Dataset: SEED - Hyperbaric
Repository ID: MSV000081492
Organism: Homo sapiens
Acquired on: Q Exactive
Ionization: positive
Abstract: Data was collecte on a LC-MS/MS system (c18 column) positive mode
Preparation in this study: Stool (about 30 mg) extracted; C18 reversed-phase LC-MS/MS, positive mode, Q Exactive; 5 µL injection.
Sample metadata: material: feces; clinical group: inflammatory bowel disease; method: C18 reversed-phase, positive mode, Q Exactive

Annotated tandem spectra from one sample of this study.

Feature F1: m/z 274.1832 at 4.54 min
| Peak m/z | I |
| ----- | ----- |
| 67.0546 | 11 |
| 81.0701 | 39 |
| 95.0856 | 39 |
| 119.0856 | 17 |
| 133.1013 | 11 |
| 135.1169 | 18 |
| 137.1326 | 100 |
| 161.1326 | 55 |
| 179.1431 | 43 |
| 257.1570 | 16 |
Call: Ion formula probably C14H28NO2S+. Confidence 0.71.
Annotated peaks: 67.0546 C5H7+ | 81.0701 C6H9+ | 95.0856 C7H11+ | 119.0856 C9H11+ | 133.1013 C10H13+ | 135.1169 C10H15+ | 137.1326 C10H17+ | 161.1326 C12H17+ | 179.1431 C12H19O+ (C2H9NOS lost) | 257.1570 C14H25O2S+ (NH3 lost)

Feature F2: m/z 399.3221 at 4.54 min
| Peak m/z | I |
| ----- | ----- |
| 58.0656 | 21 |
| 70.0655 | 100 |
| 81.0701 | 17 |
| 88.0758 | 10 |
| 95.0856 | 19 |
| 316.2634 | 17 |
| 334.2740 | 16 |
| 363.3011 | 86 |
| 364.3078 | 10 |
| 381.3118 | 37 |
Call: The ion is C22H43N2O4+. Confidence 0.99.
Annotated peaks: 58.0656 C3H8N+ | 70.0655 C4H8N+ | 81.0701 C6H9+ | 88.0758 C4H10NO+ | 95.0856 C7H11+ | 316.2634 C21H34NO+ (CH9NO3 lost) | 334.2740 C21H36NO2+ (CH7NO2 lost) | 363.3011 C22H39N2O2+ (2 H2O lost) | 364.3078 C22H40N2O2+• | 381.3118 C22H41N2O3+ (H2O lost)

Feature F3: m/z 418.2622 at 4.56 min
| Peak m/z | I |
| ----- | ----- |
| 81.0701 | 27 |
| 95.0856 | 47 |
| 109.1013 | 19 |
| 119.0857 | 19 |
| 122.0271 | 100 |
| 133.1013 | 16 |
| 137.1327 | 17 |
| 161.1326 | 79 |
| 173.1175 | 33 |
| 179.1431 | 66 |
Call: C21H40NO5S+; most likely C21H39NO5S as [M+H]+. No structure assigned. Confidence 0.97.
Annotated peaks: 81.0701 C6H9+ | 95.0856 C7H11+ | 109.1013 C8H13+ | 119.0857 C9H11+ | 122.0271 C3H8NO2S+ | 133.1013 C10H13+ | 137.1327 C10H17+ | 161.1326 C12H17+ | 173.1175 C9H17O3+ | 179.1431 C12H19O+

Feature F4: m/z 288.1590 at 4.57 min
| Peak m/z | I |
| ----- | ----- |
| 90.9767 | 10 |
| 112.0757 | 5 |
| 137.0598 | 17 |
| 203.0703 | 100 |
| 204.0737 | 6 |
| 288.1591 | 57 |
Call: The ion is C17H22NO3+. Confidence 1.00.
Annotated peaks: 112.0757 C6H10NO+ | 137.0598 C8H9O2+ | 203.0703 C12H11O3+ (C5H11N lost) | 288.1591 C17H22NO3+ precursor

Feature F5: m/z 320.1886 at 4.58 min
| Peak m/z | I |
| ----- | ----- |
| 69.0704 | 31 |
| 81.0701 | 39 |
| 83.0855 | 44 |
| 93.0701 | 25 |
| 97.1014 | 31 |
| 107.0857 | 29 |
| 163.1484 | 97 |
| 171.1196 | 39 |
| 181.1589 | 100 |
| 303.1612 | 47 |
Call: The ion is C15H30NO4S+. Confidence 1.00.
Annotated peaks: 69.0704 C5H9+ | 81.0701 C6H9+ | 83.0855 C6H11+ | 93.0701 C7H9+ | 97.1014 C7H13+ | 107.0857 C8H11+ | 163.1484 C12H19+ | 171.1196 C10H19S+ | 181.1589 C12H21O+

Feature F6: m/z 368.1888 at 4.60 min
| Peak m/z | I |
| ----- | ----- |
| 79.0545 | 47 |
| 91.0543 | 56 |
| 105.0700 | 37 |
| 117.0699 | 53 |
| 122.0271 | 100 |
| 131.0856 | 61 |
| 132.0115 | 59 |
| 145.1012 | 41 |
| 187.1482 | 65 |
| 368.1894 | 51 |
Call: C19H30NO4S+; most likely C19H29NO4S as [M+H]+. No structure assigned. Confidence 0.81.
Annotated peaks: 79.0545 C6H7+ | 91.0543 C7H7+ | 105.0700 C8H9+ | 117.0699 C9H9+ | 122.0271 C3H8NO2S+ | 131.0856 C10H11+ | 132.0115 C4H6NO2S+ | 145.1012 C11H13+ | 187.1482 C14H19+ | 368.1894 C19H30NO4S+ precursor

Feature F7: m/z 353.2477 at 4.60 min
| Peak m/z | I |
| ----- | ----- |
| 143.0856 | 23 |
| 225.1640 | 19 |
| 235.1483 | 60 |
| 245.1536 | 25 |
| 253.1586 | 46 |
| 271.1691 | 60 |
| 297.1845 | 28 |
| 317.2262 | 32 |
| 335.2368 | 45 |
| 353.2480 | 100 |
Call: The ion is C24H33O2+. Possibly formed in the source. Confidence 0.99.
Annotated peaks: 143.0856 C11H11+ | 225.1640 C17H21+ | 235.1483 C18H19+ | 245.1536 C16H21O2+ | 253.1586 C18H21O+ | 271.1691 C18H23O2+ (C6H10 lost) | 297.1845 C20H25O2+ (C4H8 lost) | 317.2262 C24H29+ (2 H2O lost) | 335.2368 C24H31O+ (H2O lost) | 353.2480 C24H33O2+ precursor

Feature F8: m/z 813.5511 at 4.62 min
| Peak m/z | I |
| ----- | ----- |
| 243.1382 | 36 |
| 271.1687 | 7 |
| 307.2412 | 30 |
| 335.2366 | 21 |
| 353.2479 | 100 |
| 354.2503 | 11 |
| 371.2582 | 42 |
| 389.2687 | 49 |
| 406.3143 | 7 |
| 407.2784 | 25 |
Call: The ion is C48H77O10+. Likely class: Steroids and steroid derivatives. Confidence 1.00.
Annotated peaks: 243.1382 C16H19O2+ | 271.1687 C18H23O2+ | 307.2412 C23H31+ | 335.2366 C24H31O+ | 353.2479 C24H33O2+ | 371.2582 C24H35O3+ | 389.2687 C24H37O4+ | 407.2784 C24H39O5+

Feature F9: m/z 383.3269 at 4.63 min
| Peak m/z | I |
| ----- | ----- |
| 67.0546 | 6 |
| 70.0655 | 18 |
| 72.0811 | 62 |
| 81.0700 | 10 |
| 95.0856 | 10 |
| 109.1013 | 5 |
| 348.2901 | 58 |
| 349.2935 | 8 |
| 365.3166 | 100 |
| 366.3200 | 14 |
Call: C22H43N2O3+; most likely C22H42N2O3 as [M+H]+. No structure assigned. Confidence 0.98.
Annotated peaks: 67.0546 C5H7+ | 70.0655 C4H8N+ | 72.0811 C4H10N+ | 81.0700 C6H9+ | 95.0856 C7H11+ | 109.1013 C8H13+ | 348.2901 C22H38NO2+ (H2O + NH3 lost) | 365.3166 C22H41N2O2+ (H2O lost)

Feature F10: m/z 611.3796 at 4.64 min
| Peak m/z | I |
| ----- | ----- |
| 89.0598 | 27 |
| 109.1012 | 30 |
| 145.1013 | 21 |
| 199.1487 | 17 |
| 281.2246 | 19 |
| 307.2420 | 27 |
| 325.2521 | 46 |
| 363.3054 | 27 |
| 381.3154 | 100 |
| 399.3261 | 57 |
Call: The ion is C33H55O10+. Confidence 0.93.
Annotated peaks: 89.0598 C4H9O2+ | 109.1012 C8H13+ | 145.1013 C11H13+ | 199.1487 C15H19+ | 307.2420 C23H31+ | 325.2521 C23H33O+ | 381.3154 C27H41O+ | 399.3261 C27H43O2+

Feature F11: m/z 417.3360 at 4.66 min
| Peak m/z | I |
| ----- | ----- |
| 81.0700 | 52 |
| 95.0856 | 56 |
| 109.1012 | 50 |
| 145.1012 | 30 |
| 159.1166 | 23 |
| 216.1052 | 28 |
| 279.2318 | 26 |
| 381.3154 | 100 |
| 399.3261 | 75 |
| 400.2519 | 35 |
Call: Level 3: related to the [M+H]+ ion of a known compound, CC(C)CCCC(C)C1CCC2C3CC4OC45CC(O)CCC5(C)C3CCC12C, with +O -H2 (+13.9793 Da). 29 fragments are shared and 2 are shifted. So [M+H]+ of C27H44O3. The link is tentative.
Annotated peaks: 81.0700 C6H9+ | 95.0856 C7H11+ | 109.1012 C8H13+ | 145.1012 C11H13+ | 159.1166 C12H15+ | 381.3154 C27H41O+ (2 H2O lost) | 399.3261 C27H43O2+ (H2O lost)

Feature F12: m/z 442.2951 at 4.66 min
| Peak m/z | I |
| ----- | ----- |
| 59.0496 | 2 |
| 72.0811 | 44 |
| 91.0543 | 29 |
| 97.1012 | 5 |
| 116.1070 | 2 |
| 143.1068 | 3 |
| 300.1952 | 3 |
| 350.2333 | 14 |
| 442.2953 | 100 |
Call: Ion formula probably C27H40NO4+. Confidence 0.74.
Structure candidates for C27H40NO4 [M]+, most likely first: CC(C)(CC(C)(C)c1ccc(OCCOCC[N+](C)(C)Cc2ccccc2)cc1)C(=O)O (in silico) 12% | something else 88%
Annotated peaks: 59.0496 C3H7O+ | 72.0811 C4H10N+ | 91.0543 C7H7+ | 97.1012 C7H13+ | 116.1070 C6H14NO+ | 143.1068 C8H15O2+ | 300.1952 C19H26NO2+ | 350.2333 C20H32NO4+ (C7H8 lost) | 442.2953 C27H40NO4+ precursor

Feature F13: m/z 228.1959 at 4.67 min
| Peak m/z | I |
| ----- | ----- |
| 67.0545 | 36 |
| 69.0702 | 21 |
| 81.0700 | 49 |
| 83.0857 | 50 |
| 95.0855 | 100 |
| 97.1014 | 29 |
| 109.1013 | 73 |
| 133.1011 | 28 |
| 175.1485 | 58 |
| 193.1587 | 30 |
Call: The ion is C13H26NO2+. Likely class: Fatty Acyls. Confidence 1.00.
Annotated peaks: 67.0545 C5H7+ | 69.0702 C5H9+ | 81.0700 C6H9+ | 83.0857 C6H11+ | 95.0855 C7H11+ | 97.1014 C7H13+ | 109.1013 C8H13+ | 133.1011 C10H13+ (C3H13NO2 lost) | 175.1485 C13H19+ (2 H2O + NH3 lost) | 193.1587 C13H21O+ (H2O + NH3 lost)

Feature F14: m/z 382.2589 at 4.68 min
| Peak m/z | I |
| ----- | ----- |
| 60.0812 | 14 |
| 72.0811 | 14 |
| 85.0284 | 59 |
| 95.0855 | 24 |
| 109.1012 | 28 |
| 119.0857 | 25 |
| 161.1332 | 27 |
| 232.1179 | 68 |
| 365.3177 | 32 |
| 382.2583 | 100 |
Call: CAR 14:3;O, C21H35NO5, [M+H]+; acylcarnitine by its class-specific fragments.
Annotated peaks: 60.0812 C3H10N+ | 72.0811 C4H10N+ | 85.0284 C4H5O2+ | 95.0855 C7H11+ | 109.1012 C8H13+ | 119.0857 C9H11+ | 161.1332 C12H17+ | 232.1179 C10H18NO5+ | 382.2583 C21H36NO5+ precursor

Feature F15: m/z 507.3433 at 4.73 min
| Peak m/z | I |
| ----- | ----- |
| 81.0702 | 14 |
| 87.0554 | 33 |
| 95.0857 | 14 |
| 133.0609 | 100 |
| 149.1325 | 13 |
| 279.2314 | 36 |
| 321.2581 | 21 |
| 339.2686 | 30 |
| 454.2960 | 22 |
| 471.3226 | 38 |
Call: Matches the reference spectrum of Asn-UDCA. Formula C28H46N2O6, ion [M+H]+, structure CC(CCC(=O)NC(CC(N)=O)C(=O)O)C1CCC2C3C(O)CC4CC(O)CCC4(C)C3CCC12C. The isomer Asn-HDCA (CC(CCC(=O)NC(CC(N)=O)C(=O)O)C1CCC2C3CC(O)C4CC(O)CCC4(C)C3CCC12C) fits about as well.
Annotated peaks: 81.0702 C6H9+ | 87.0554 C3H7N2O+ | 95.0857 C7H11+ | 133.0609 C4H9N2O3+ | 149.1325 C11H17+ | 339.2686 C24H35O+ | 454.2960 C28H40NO4+ (2 H2O + NH3 lost) | 471.3226 C28H43N2O4+ (2 H2O lost)

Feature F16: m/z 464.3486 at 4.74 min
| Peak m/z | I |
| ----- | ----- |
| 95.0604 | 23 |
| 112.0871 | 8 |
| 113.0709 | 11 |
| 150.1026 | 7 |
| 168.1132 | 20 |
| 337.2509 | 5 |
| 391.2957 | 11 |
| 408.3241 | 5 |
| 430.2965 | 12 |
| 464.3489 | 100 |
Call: Formula C26H45N3O4 ([M+H]+), rings plus double bonds: 6. No structure assigned.
Annotated peaks: 95.0604 C5H7N2+ | 112.0871 C5H10N3+ | 113.0709 C5H9N2O+ | 150.1026 C8H12N3+ | 168.1132 C8H14N3O+ | 391.2957 C23H39N2O3+ (C3H7NO lost) | 408.3241 C25H44O4+• | 464.3489 C26H46N3O4+ precursor

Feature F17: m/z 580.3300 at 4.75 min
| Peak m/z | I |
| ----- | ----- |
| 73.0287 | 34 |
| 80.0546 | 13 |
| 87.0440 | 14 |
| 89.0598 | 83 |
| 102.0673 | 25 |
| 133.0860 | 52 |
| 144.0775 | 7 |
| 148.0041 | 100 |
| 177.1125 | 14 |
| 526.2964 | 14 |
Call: C29H51NNaO7S+; most likely C29H51NO7S as [M+Na]+. No structure assigned. Confidence 0.94.
Annotated peaks: 73.0287 C3H5O2+ | 87.0440 C4H7O2+ | 144.0775 C8H11NNa+ | 148.0041 C2H7NNaO3S+

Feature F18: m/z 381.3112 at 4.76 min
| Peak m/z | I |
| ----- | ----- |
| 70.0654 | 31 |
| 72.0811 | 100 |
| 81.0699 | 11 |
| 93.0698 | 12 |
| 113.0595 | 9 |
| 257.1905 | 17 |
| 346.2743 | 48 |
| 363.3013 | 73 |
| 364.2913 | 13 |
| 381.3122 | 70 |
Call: C22H41N2O3+; most likely C22H40N2O3 as [M+H]+. No structure assigned. Confidence 0.87.
Structure candidates for C22H40N2O3 [M+H]+, most likely first: CCCCCC(O)C=CC1CCC(=O)C1CCCCC(=O)NCCCCN (in silico) 10% | something else 90%
Annotated peaks: 70.0654 C4H8N+ | 72.0811 C4H10N+ | 81.0699 C6H9+ | 93.0698 C7H9+ | 113.0595 C6H9O2+ | 346.2743 C22H36NO2+ (H2O + NH3 lost) | 363.3013 C22H39N2O2+ (H2O lost) | 381.3122 C22H41N2O3+ precursor

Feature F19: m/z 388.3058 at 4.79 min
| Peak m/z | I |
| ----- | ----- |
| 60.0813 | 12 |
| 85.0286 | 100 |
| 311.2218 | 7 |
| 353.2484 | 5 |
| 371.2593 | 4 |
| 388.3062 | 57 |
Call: Fragments are those of a acylcarnitine. Mass fits CAR 14:0;O, C21H41NO5, as [M+H]+.
Annotated peaks: 60.0813 C3H10N+ | 85.0286 C4H5O2+ | 311.2218 C18H31O4+ (C3H11NO lost) | 388.3062 C21H42NO5+ precursor

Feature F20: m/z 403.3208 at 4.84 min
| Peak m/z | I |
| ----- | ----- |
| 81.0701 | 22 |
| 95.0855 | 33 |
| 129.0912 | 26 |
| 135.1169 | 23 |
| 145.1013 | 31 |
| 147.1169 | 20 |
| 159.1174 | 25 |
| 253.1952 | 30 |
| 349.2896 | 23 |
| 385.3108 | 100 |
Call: The ion is C26H43O3+. Confidence 1.00.
Annotated peaks: 81.0701 C6H9+ | 95.0855 C7H11+ | 129.0912 C7H13O2+ | 135.1169 C10H15+ | 145.1013 C11H13+ | 147.1169 C11H15+ | 159.1174 C12H15+ | 349.2896 C26H37+ (3 H2O lost) | 385.3108 C26H41O2+ (H2O lost)

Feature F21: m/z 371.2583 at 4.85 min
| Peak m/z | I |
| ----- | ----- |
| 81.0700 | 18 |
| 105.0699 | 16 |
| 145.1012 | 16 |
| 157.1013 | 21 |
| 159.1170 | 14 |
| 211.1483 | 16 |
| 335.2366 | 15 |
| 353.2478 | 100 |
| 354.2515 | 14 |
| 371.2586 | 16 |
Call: The ion is C24H35O3+. Likely class: Steroids and steroid derivatives. Confidence 1.00.
Annotated peaks: 81.0700 C6H9+ | 105.0699 C8H9+ | 145.1012 C11H13+ | 157.1013 C12H13+ | 159.1170 C12H15+ | 211.1483 C16H19+ | 335.2366 C24H31O+ (2 H2O lost) | 353.2478 C24H33O2+ (H2O lost) | 371.2586 C24H35O3+ precursor

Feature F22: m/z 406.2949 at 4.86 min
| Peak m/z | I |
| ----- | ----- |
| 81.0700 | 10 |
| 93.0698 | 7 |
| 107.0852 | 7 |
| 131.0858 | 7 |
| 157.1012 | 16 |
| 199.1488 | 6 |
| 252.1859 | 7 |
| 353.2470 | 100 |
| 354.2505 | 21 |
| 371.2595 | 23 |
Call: The ion is C24H40NO4+. Likely class: Steroids and steroid derivatives. Confidence 0.98.
Annotated peaks: 81.0700 C6H9+ | 93.0698 C7H9+ | 107.0852 C8H11+ | 131.0858 C10H11+ | 157.1012 C12H13+ | 199.1488 C15H19+ | 353.2470 C24H33O2+ (2 H2O + NH3 lost) | 371.2595 C24H35O3+ (H2O + NH3 lost)

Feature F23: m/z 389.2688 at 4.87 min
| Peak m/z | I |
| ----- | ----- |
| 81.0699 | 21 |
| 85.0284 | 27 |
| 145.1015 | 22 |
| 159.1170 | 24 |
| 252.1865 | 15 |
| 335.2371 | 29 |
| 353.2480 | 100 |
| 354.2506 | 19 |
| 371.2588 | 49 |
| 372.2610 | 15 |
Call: The ion is C24H37O4+. Confidence 1.00.
Annotated peaks: 81.0699 C6H9+ | 85.0284 C4H5O2+ | 145.1015 C11H13+ | 159.1170 C12H15+ | 252.1865 C19H24+• | 335.2371 C24H31O+ (3 H2O lost) | 353.2480 C24H33O2+ (2 H2O lost) | 371.2588 C24H35O3+ (H2O lost)

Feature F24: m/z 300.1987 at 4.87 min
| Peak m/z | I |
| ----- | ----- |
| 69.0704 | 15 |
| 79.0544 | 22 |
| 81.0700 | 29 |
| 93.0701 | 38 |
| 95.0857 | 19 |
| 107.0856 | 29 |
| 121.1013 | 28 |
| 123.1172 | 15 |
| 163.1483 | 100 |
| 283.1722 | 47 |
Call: The ion is C16H30NO2S+. Confidence 0.93.
Annotated peaks: 69.0704 C5H9+ | 79.0544 C6H7+ | 81.0700 C6H9+ | 93.0701 C7H9+ | 95.0857 C7H11+ | 107.0856 C8H11+ | 121.1013 C9H13+ | 123.1172 C9H15+ | 163.1483 C12H19+ | 283.1722 C16H27O2S+ (NH3 lost)

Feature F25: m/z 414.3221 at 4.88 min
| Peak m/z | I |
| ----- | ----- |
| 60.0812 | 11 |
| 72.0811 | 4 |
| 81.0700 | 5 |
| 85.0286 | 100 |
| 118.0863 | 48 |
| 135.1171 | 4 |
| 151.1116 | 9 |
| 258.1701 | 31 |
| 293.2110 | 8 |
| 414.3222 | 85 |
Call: Level 3: CAR 16:1;O | C23H43NO5 | [M+H]+.
Annotated peaks: 60.0812 C3H10N+ | 72.0811 C4H10N+ | 81.0700 C6H9+ | 85.0286 C4H5O2+ | 118.0863 C5H12NO2+ | 135.1171 C10H15+ | 151.1116 C10H15O+ | 258.1701 C13H24NO4+ | 414.3222 C23H44NO5+ precursor

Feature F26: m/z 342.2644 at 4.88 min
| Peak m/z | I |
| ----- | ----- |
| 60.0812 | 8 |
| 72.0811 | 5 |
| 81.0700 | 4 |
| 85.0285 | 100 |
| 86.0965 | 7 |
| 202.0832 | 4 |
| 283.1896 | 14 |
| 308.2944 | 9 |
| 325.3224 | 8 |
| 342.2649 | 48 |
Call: Level 3: CAR 12:1 | C19H35NO4 | [M+H]+.
Annotated peaks: 60.0812 C3H10N+ | 72.0811 C4H10N+ | 81.0700 C6H9+ | 85.0285 C4H5O2+ | 86.0965 C5H12N+ | 283.1896 C16H27O4+ (C3H9N lost) | 342.2649 C19H36NO4+ precursor

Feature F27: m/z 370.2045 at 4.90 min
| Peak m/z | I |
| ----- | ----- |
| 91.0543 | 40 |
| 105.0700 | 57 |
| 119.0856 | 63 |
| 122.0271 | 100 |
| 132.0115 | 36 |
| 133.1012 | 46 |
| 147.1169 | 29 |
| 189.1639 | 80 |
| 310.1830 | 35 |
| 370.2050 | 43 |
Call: C19H32NO4S+; most likely C19H31NO4S as [M+H]+. No structure assigned. Confidence 0.92.
Structure candidates for C19H31NO4S [M+H]+, most likely first: CCCCCCCC=CC=CC=CC(CC(=O)O)SCC(N)C(=O)O (in silico) 14% | something else 86%
Annotated peaks: 91.0543 C7H7+ | 105.0700 C8H9+ | 119.0856 C9H11+ | 122.0271 C3H8NO2S+ | 132.0115 C4H6NO2S+ | 133.1012 C10H13+ | 147.1169 C11H15+ | 189.1639 C14H21+ | 310.1830 C17H28NO2S+ (C2H4O2 lost) | 370.2050 C19H32NO4S+ precursor

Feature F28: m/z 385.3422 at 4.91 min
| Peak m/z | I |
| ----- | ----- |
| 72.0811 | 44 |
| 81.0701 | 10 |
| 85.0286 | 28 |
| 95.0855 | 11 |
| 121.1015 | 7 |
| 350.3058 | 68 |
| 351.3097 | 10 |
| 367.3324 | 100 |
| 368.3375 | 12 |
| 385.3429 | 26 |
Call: C22H45N2O3+; most likely C22H44N2O3 as [M+H]+. No structure assigned. Confidence 0.97.
Annotated peaks: 72.0811 C4H10N+ | 81.0701 C6H9+ | 85.0286 C4H5O2+ | 95.0855 C7H11+ | 121.1015 C9H13+ | 350.3058 C22H40NO2+ (H2O + NH3 lost) | 367.3324 C22H43N2O2+ (H2O lost) | 385.3429 C22H45N2O3+ precursor

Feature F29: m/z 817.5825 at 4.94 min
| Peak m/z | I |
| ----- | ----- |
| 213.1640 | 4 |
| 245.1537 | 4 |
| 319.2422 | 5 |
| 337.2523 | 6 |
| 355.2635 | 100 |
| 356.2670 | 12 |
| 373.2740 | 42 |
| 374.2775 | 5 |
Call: The ion is C48H81O10+. Likely class: Steroids and steroid derivatives. Confidence 1.00.
Structure candidates for C24H40O5 [2M+H]+, most likely first: cholic acid, CC(CCC(=O)O)C1CCC2C3C(O)CC4CC(O)CCC4(C)C3CC(O)C12C 30% | something else 70%
Annotated peaks: 213.1640 C16H21+ | 245.1537 C16H21O2+ | 319.2422 C24H31+ | 337.2523 C24H33O+ | 355.2635 C24H35O2+ | 373.2740 C24H37O3+

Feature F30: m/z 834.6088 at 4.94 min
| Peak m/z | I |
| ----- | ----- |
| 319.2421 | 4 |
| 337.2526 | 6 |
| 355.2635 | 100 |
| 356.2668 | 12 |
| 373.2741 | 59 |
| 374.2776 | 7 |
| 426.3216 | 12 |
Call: The ion is C48H84NO10+. Confidence 0.95.
Annotated peaks: 319.2421 C24H31+ | 337.2526 C24H33O+ | 355.2635 C24H35O2+ | 373.2741 C24H37O3+ | 426.3216 C24H44NO5+

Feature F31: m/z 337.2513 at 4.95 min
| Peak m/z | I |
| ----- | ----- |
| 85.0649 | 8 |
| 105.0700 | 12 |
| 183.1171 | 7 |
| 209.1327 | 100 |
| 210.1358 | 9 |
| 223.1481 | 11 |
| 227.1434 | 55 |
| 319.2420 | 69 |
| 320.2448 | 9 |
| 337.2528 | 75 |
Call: Ion formula probably C24H33O+. Possibly formed in the source. Confidence 0.84.
Annotated peaks: 85.0649 C5H9O+ | 105.0700 C8H9+ | 183.1171 C14H15+ | 209.1327 C16H17+ | 223.1481 C17H19+ | 227.1434 C16H19O+ | 319.2420 C24H31+ (H2O lost) | 337.2528 C24H33O+ precursor

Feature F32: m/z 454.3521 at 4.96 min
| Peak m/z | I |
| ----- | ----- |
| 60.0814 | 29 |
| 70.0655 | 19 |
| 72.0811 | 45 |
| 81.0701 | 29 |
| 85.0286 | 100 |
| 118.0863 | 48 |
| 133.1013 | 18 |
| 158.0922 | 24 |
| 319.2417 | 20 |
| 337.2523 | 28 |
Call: [M+H]+ of CAR 19:2;O, C26H47NO5 (rule-based lipid annotation). The places of the oxygens and of any double bond are not determined.
Annotated peaks: 60.0814 C3H10N+ | 70.0655 C4H8N+ | 72.0811 C4H10N+ | 81.0701 C6H9+ | 85.0286 C4H5O2+ | 118.0863 C5H12NO2+ | 133.1013 C10H13+ | 337.2523 C24H33O+

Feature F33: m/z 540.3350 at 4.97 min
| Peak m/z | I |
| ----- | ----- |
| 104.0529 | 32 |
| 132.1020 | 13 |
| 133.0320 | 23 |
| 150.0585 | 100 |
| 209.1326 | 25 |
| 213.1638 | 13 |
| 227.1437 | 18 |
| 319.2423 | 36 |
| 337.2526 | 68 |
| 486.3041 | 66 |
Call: C29H50NO6S+; most likely C29H49NO6S as [M+H]+. No structure assigned. Confidence 0.94.
Annotated peaks: 104.0529 C4H10NS+ | 132.1020 C6H14NO2+ | 133.0320 C5H9O2S+ | 150.0585 C5H12NO2S+ | 209.1326 C16H17+ | 213.1638 C16H21+ | 227.1437 C16H19O+ | 486.3041 C29H44NO3S+ (3 H2O lost)

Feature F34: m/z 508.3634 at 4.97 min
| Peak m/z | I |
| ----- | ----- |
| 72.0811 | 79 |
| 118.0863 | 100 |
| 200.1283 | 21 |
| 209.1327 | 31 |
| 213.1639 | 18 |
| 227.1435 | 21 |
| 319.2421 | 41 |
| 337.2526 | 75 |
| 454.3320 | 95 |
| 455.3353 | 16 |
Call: C29H50NO6+; most likely C29H49NO6 as [M+H]+. No structure assigned. Confidence 0.94.
Annotated peaks: 72.0811 C4H10N+ | 118.0863 C5H12NO2+ | 200.1283 C10H18NO3+ | 209.1327 C16H17+ | 213.1639 C16H21+ | 227.1435 C16H19O+ | 454.3320 C29H44NO3+ (3 H2O lost)

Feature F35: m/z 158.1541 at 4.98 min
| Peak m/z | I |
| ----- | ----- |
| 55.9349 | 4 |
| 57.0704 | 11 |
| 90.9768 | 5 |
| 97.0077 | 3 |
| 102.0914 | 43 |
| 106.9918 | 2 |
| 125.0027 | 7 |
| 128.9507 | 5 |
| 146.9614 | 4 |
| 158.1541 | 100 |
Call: The ion is C9H20NO+. Confidence 1.00.
Annotated peaks: 57.0704 C4H9+ | 102.0914 C5H12NO+ (C4H8 lost) | 158.1541 C9H20NO+ precursor

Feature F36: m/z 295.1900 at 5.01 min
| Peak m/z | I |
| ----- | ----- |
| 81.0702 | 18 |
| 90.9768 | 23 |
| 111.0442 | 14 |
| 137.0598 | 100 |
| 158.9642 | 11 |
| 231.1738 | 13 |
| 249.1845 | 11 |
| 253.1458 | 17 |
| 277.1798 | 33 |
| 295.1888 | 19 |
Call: C17H27O4+; most likely C17H26O4 as [M+H]+. No structure assigned. Confidence 0.81.
Annotated peaks: 81.0702 C6H9+ | 111.0442 C6H7O2+ | 137.0598 C8H9O2+ | 231.1738 C16H23O+ (CH2O2 + H2O lost) | 249.1845 C16H25O2+ (CH2O2 lost) | 277.1798 C17H25O3+ (H2O lost) | 295.1888 C17H27O4+ precursor

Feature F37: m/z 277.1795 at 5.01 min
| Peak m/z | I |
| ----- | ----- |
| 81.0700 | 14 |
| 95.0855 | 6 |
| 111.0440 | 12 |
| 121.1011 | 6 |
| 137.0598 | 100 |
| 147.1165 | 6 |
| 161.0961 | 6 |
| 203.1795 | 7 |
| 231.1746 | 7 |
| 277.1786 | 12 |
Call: The ion is C17H25O3+. Confidence 1.00. May be an in-source fragment of F36.
Annotated peaks: 81.0700 C6H9+ | 95.0855 C7H11+ | 111.0440 C6H7O2+ | 121.1011 C9H13+ | 137.0598 C8H9O2+ | 147.1165 C11H15+ | 161.0961 C11H13O+ | 203.1795 C15H23+ (C2H2O3 lost) | 231.1746 C16H23O+ (CH2O2 lost) | 277.1786 C17H25O3+ precursor

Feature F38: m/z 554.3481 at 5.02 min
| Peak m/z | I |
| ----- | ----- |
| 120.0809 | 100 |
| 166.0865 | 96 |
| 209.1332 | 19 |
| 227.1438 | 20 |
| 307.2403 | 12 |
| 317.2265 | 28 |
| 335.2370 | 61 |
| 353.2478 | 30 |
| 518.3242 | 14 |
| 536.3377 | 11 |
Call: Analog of Phe-gMCA (CC(CCC(=O)NC(Cc1ccccc1)C(=O)O)C1CCC2C3C(O)C(O)C4CC(O)CCC4(C)C3CCC12C); mass difference -2.0157, -H2. 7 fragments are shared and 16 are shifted. Likely C33H47NO6, observed as [M+H]+. The scaffold is a hypothesis.
Annotated peaks: 120.0809 C8H10N+ | 166.0865 C9H12NO2+ | 209.1332 C16H17+ | 227.1438 C16H19O+ | 317.2265 C24H29+ | 335.2370 C24H31O+ | 353.2478 C24H33O2+ | 536.3377 C33H46NO5+ (H2O lost)
